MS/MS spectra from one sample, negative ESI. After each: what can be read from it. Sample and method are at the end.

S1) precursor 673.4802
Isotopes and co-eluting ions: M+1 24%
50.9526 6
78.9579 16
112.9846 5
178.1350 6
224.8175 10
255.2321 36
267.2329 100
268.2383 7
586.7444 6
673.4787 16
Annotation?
Fragment formulas: 267.2329 C17H31O2-, 255.2321 C16H31O2-, 78.9579 O3P-. C37H70O8P-; most likely C37H71O8P as [M-H]-. No structure assigned. (p = 0.97). tR 8.0 min. Energy setting: 40.
Possible structures for C37H71O8P [M-H]- (probability): CCCCCCCC=CCCCCCCCC(=O)OC(COC(=O)CCCCCCCCCCCCCCC)COP(=O)(O)OC: 16% | not listed: 84%

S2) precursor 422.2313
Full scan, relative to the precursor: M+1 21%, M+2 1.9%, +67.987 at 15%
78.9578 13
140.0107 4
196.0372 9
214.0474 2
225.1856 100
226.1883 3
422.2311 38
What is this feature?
Main product ions: 225.1856 C14H25O2-, 196.0372 C5H11NO5P-, 78.9578 O3P-. Lipid: LPE 14:1 (C19H38NO7P, [M-H]-). tR 8.0 min. Energy setting: 40.

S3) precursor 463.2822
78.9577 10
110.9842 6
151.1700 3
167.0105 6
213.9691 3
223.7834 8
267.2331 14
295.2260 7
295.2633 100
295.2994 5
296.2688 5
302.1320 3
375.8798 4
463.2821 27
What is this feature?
Fragment formulas: 295.2633 C19H35O2-, 295.2260 C18H31O3-, 267.2331 C17H31O2-, 78.9577 O3P-. C23H44O7P-; most likely C23H45O7P as [M-H]-. No structure assigned. (p = 0.91). tR 8.3 min. Energy setting: 40.

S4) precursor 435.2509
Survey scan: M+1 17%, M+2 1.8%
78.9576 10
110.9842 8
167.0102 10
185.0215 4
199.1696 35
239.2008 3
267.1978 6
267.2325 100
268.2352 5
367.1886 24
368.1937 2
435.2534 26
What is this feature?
Peaks explained: 267.2325 C17H31O2-, 199.1696 C12H23O2-. C21H40O7P-; most likely C21H41O7P as [M-H]-. No structure assigned. (p = 0.90). tR 8.0 min. Energy setting: 40.
Possible structures for C21H41O7P [M-H]- (probability): CCCCCCCC=CCCCCCCCC(=O)OCC(O)COP(=O)(O)OC (in silico): 14% | not listed: 86%

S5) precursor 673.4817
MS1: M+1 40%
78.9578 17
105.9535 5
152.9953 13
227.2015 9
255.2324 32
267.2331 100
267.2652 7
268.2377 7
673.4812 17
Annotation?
C37H70O8P-; most likely C37H71O8P as [M-H]-. No structure assigned. Class: Glycerophospholipids. (p = 0.97). tR 8.2 min. Energy setting: 40.
Possible structures for C37H71O8P [M-H]- (probability): CCCCCCCC=CCCCCCCCC(=O)OC(COC(=O)CCCCCCCCCCCCCCC)COP(=O)(O)OC: 16% | not listed: 84%

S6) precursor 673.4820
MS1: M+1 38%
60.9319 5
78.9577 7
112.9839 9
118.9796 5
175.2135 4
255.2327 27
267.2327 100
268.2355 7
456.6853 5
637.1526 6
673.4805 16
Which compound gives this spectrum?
Fragments: 267.2327 C17H31O2-, 255.2327 C16H31O2-. C37H70O8P-; most likely C37H71O8P as [M-H]-. No structure assigned. Class: Glycerophospholipids. (p = 0.96). tR 8.0 min. Energy setting: 40.
Possible structures for C37H71O8P [M-H]- (probability): CCCCCCCC=CCCCCCCCC(=O)OC(COC(=O)CCCCCCCCCCCCCCC)COP(=O)(O)OC: 16% | not listed: 84%

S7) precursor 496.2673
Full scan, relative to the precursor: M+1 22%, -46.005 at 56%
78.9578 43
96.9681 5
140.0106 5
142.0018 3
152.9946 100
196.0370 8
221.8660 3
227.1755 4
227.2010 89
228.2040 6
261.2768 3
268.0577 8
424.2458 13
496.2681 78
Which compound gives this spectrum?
Assigned ions: 227.2010 C14H27O2-, 152.9946 C3H6O5P-. Composition C22H43NO9P-; not identified further. (p = 0.98). tR 8.3 min. Energy setting: 40.

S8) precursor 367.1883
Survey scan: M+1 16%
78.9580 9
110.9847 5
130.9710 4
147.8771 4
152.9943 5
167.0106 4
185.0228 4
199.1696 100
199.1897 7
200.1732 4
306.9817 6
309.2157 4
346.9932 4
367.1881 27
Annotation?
Fragment formulas: 199.1696 C12H23O2-, 167.0106 C4H8O5P-, 152.9943 C3H6O5P-, 110.9847 CH4O4P-, 78.9580 O3P-. C16H32O7P-; most likely C16H33O7P as [M-H]-. No structure assigned. (p = 0.94). tR 8.2 min. Energy setting: 40.
Possible structures for C16H33O7P [M-H]- (probability): CCCCCCCCCCCC(=O)OCC(O)COP(=O)(O)OC (in silico): 14% | (2-methoxy-3-phosphonooxypropyl) dodecanoate, CCCCCCCCCCCC(=O)OCC(COP(=O)(O)O)OC: 8% | CCCCCCCCCCCC(=O)OC(CO)COP(=O)(O)OC (in silico): 5% | not listed: 73%

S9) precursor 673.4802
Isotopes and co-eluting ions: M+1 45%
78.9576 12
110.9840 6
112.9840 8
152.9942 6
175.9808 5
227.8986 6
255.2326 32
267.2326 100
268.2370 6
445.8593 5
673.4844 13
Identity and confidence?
Fragments: 267.2326 C17H31O2-, 255.2326 C16H31O2-, 152.9942 C3H6O5P-, 78.9576 O3P-. C37H70O8P-; most likely C37H71O8P as [M-H]-. No structure assigned. (p = 0.97). tR 8.0 min. Energy setting: 40.
Possible structures for C37H71O8P [M-H]- (probability): CCCCCCCC=CCCCCCCCC(=O)OC(COC(=O)CCCCCCCCCCCCCCC)COP(=O)(O)OC: 16% | not listed: 84%

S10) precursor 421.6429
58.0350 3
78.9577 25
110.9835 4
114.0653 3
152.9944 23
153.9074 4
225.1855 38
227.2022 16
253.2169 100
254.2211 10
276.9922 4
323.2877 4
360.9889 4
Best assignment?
Unknown. tR 8.3 min. Energy setting: 40.

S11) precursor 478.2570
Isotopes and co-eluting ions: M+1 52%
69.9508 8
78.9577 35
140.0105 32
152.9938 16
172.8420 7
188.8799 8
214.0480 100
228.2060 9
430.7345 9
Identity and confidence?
Composition C22H41NO8P-; not identified further. Another ion of the same compound would help confirm this. (p = 0.92). tR 8.2 min. Energy setting: 40.

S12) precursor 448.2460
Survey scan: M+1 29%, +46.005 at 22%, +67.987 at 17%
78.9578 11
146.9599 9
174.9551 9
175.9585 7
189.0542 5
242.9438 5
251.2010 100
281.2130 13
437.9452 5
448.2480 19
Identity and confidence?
C21H39NO7P-; most likely C21H40NO7P as [M-H]-. No structure assigned. Class: Glycerophospholipids. (p = 0.96). tR 8.0 min. Energy setting: 40.

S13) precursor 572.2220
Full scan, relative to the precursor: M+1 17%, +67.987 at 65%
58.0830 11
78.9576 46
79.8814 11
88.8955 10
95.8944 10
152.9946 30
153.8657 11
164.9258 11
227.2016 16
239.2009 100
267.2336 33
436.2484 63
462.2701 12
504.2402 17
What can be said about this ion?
Unassigned. tR 8.1 min. Energy setting: 40.

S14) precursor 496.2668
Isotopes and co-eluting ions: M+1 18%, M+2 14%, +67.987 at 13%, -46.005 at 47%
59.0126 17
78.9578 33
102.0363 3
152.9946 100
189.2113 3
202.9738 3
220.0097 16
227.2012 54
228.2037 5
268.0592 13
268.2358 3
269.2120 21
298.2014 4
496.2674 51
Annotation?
Fragments: 269.2120 C16H29O3-, 227.2012 C14H27O2-, 152.9946 C3H6O5P-, 78.9578 O3P-. Composition C22H43NO9P-; not identified further. (p = 0.98). tR 8.2 min. Energy setting: 40.

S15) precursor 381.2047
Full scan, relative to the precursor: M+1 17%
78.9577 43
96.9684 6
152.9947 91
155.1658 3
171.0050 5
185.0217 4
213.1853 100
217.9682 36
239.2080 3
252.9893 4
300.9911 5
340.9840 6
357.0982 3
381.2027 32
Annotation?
Composition C17H34O7P-; not identified further. (p = 1.00). tR 8.4 min. Energy setting: 40.

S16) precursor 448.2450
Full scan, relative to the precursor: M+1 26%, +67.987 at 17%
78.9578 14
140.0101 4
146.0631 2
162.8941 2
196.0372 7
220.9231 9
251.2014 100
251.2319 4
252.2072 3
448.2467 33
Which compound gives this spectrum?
Main product ions: 251.2014 C16H27O2-, 196.0372 C5H11NO5P-, 78.9578 O3P-. Lipid: LPE 16:2 (C21H40NO7P, [M-H]-). tR 8.2 min. Energy setting: 40.

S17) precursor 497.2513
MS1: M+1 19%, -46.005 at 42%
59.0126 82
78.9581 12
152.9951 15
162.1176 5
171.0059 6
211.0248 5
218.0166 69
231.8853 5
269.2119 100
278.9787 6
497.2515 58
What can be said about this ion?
Main product ions: 269.2119 C16H29O3-, 59.0126 C2H3O2-. Composition C22H42O10P-; not identified further. (p = 0.93). tR 8.0 min. Energy setting: 40.

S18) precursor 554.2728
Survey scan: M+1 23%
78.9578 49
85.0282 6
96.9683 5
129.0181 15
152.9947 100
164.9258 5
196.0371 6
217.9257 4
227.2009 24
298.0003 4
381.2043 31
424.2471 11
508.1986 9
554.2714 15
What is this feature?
Main product ions: 152.9947 C3H6O5P-, 78.9578 O3P-. C24H45NO11P-; most likely C24H46NO11P as [M-H]-. No structure assigned. (p = 0.98). tR 8.4 min. Energy setting: 40.

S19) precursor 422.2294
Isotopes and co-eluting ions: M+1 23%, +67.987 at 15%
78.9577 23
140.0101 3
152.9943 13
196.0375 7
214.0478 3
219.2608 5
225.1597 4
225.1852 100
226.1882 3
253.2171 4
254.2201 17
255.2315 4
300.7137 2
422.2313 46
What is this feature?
Main product ions: 225.1852 C14H25O2-, 78.9577 O3P-. Lipid: LPE 14:1 (C19H38NO7P, [M-H]-). tR 8.2 min. Energy setting: 40.

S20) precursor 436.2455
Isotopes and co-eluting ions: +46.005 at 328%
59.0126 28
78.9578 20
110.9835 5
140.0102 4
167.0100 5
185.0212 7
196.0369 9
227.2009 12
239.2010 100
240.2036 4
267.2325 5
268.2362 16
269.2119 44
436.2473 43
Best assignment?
Main product ions: 269.2119 C16H29O3-, 239.2010 C15H27O2-, 78.9578 O3P-, 59.0126 C2H3O2-. Lipid: LPE 15:1 (C20H40NO7P, [M-H]-). The chain is known only by its carbons and double bonds. tR 8.3 min. Energy setting: 40.

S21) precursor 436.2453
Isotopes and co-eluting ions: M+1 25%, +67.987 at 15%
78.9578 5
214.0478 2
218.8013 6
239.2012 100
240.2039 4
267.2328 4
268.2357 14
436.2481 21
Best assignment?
Main product ions: 239.2012 C15H27O2-, 78.9578 O3P-. Lipid: LPE 15:1 (C20H40NO7P, [M-H]-). Double-bond position and branching are not determined. tR 8.1 min. Energy setting: 40.

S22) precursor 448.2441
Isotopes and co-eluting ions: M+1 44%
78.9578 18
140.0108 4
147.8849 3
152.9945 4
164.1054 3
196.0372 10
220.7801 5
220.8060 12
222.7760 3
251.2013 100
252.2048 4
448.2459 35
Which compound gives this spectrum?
Peaks explained: 251.2013 C16H27O2-, 196.0372 C5H11NO5P-, 140.0108 C2H7NO4P-, 78.9578 O3P-. [M-H]- of LPE 16:2, C21H40NO7P (rule-based lipid annotation). The chain is known only by its carbons and double bonds. tR 8.3 min. Energy setting: 40.

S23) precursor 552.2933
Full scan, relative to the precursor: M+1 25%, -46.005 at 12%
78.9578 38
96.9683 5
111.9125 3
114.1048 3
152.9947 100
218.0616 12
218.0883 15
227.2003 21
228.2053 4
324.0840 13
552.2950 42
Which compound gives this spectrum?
Composition C25H47NO10P-; not identified further. (p = 0.99). tR 8.2 min. Energy setting: 40.

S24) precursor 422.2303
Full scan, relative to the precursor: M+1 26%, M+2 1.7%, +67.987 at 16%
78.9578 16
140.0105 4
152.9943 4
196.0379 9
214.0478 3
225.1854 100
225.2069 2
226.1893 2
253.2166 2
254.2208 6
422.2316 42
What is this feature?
Main product ions: 225.1854 C14H25O2-, 196.0379 C5H11NO5P-, 78.9578 O3P-. Level 3: LPE 14:1 | C19H38NO7P | [M-H]-. tR 8.1 min. Energy setting: 40.

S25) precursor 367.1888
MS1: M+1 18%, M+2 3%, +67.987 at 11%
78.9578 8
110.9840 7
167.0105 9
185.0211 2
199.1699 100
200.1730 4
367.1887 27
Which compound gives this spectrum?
Peaks explained: 199.1699 C12H23O2-, 167.0105 C4H8O5P-, 110.9840 CH4O4P-, 78.9578 O3P-. C16H32O7P-; most likely C16H33O7P as [M-H]-. No structure assigned. (p = 0.97). tR 8.0 min. Energy setting: 40.
Possible structures for C16H33O7P [M-H]- (probability): CCCCCCCCCCCC(=O)OCC(O)COP(=O)(O)OC (in silico): 14% | (2-methoxy-3-phosphonooxypropyl) dodecanoate, CCCCCCCCCCCC(=O)OCC(COP(=O)(O)O)OC: 8% | CCCCCCCCCCCC(=O)OC(CO)COP(=O)(O)OC (in silico): 5% | not listed: 73%

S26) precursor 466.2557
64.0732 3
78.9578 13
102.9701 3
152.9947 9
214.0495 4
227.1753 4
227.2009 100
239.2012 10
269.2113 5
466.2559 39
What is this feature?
Fragment formulas: 227.2009 C14H27O2-, 78.9578 O3P-. C21H41NO8P-; most likely C21H42NO8P as [M-H]-. No structure assigned. (p = 0.93). tR 8.3 min. Energy setting: 40.

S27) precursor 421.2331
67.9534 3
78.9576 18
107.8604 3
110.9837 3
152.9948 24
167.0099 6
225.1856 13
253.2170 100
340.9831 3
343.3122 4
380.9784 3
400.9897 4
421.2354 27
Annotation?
C20H38O7P-; most likely C20H39O7P as [M-H]-. No structure assigned. (p = 0.95). tR 8.3 min. Energy setting: 40.
Possible structures for C20H39O7P [M-H]- (probability): CCCCCCC=CCCCCCCCC(=O)OCC(O)COP(=O)(O)OC (in silico): 17% | CCCCCCC=CCCCCCCCC(=O)OC(CO)COP(=O)(O)OC (in silico): 4% | not listed: 79%

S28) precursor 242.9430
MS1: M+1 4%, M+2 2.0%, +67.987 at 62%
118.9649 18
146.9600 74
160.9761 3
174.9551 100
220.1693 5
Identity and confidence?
No confident match or formula. tR 8.1 min. Energy setting: 40.

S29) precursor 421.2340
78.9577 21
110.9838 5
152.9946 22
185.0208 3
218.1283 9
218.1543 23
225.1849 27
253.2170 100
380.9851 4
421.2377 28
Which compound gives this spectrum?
Main product ions: 253.2170 C16H29O2-, 225.1849 C14H25O2-, 152.9946 C3H6O5P-, 78.9577 O3P-. C20H38O7P-; most likely C20H39O7P as [M-H]-. No structure assigned. (p = 0.93). tR 8.2 min. Energy setting: 40.
Possible structures for C20H39O7P [M-H]- (probability): CCCCCCC=CCCCCCCCC(=O)OCC(O)COP(=O)(O)OC (in silico): 17% | CCCCCCC=CCCCCCCCC(=O)OC(CO)COP(=O)(O)OC (in silico): 4% | not listed: 79%

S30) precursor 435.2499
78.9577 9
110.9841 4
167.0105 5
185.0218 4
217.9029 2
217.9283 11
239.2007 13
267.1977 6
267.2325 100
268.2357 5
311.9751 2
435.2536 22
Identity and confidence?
Peaks explained: 267.2325 C17H31O2-, 239.2007 C15H27O2-, 167.0105 C4H8O5P-, 110.9841 CH4O4P-, 78.9577 O3P-. [M-H]- of LPA 18:1, C21H41O7P. (p = 0.92). tR 8.2 min. Energy setting: 40.

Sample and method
Species: Edwardsiella tarda
Instrument: Agilent 6470A
Sample metadata: medium: M9 minimal medium; treatment: control (no arginine); time: 5 h; strain: ATCC 15947; material: Bacterial cells; chromatography: Normal phase; Agilent ZORBAX Eclipse Plus C18 (100 x 2.1 mm, 3.5 µm)
Project: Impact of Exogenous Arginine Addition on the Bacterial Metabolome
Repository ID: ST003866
